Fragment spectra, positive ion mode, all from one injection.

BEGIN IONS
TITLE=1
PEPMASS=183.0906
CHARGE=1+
51.0221 99 C4H3+
53.0374 45 C4H5+
63.0229 64 C5H3+
65.0386 42 C5H5+
77.0382 100 C6H5+
78.0348 56 C5H4N+
89.0369 67 C7H5+ (C5H6N2 lost)
102.0449 49
139.0509 71
140.0471 45
END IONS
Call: Ion C12H11N2+, likely [M+H]+ of C12H10N2; structure open. Estimated probability 0.95. Retention time: 1.8 min.
Possible structures for C12H10N2 [M+H]+ (probability): 5,10-dihydrophenazine, c1ccc2c(c1)Nc1ccccc1N2 (0.07); 9H-carbazol-3-amine, Nc1ccc2[nH]c3ccccc3c2c1 (0.05); other (0.88)

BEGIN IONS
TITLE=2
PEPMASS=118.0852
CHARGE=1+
55.9335 38
56.0495 17 C3H6N+ (C2H6O2 lost)
58.0641 100 C3H8N+ (C2H4O2 lost)
63.0205 12
65.0349 10
END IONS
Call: The ion is C5H12NO2+. Estimated probability 0.98. Retention time: 1.2 min.

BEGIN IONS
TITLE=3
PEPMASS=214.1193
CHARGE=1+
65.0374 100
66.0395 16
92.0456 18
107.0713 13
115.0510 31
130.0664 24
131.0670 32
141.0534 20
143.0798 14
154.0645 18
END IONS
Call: Unknown. Retention time: 1.4 min.

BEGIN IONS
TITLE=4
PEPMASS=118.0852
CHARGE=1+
56.0480 14 C3H6N+ (C2H6O2 lost)
58.0640 100 C3H8N+ (C2H4O2 lost)
62.0145 27
63.0218 21
END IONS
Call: The ion is C5H12NO2+. Estimated probability 0.95. Retention time: 1.4 min.

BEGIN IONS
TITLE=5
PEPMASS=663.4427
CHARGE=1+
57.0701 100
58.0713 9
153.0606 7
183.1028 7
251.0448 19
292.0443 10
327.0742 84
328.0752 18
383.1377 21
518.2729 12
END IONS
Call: Unassigned. Retention time: 1.5 min.

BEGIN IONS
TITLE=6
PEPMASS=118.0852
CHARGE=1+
55.9330 27
57.9392 20
58.0637 100 C3H8N+ (C2H4O2 lost)
63.0221 14
63.9266 5
END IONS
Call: The ion is C5H12NO2+. Estimated probability 0.94. Retention time: 1.0 min.

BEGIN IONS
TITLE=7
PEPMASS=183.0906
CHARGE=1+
51.0215 58 C4H3+
54.0325 44 C3H4N+
63.0222 72 C5H3+
65.0379 49 C5H5+
77.0367 56 C6H5+
80.0487 45 C5H6N+
87.0197 44
89.0393 100 C7H5+ (C5H6N2 lost)
127.0496 52
139.0533 45 C11H7+ (CH4N2 lost)
END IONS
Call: Ion C12H11N2+, likely [M+H]+ of C12H10N2; structure open. Estimated probability 0.95. Retention time: 1.8 min.

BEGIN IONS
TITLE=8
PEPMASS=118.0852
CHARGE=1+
50.0155 17
51.0225 15 C4H3+ (CH9NO2 lost)
57.0564 25
58.0651 100 C3H8N+ (C2H4O2 lost)
62.9298 5
END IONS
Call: The ion is C5H12NO2+. Estimated probability 0.94. Retention time: 1.6 min.

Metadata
Organism or sample type: Antarctic bacteria
Mass spectrometer: Agilent QTOF
Treatment: sodium nitroprusside (SNP)
Medium: ES
Dataset: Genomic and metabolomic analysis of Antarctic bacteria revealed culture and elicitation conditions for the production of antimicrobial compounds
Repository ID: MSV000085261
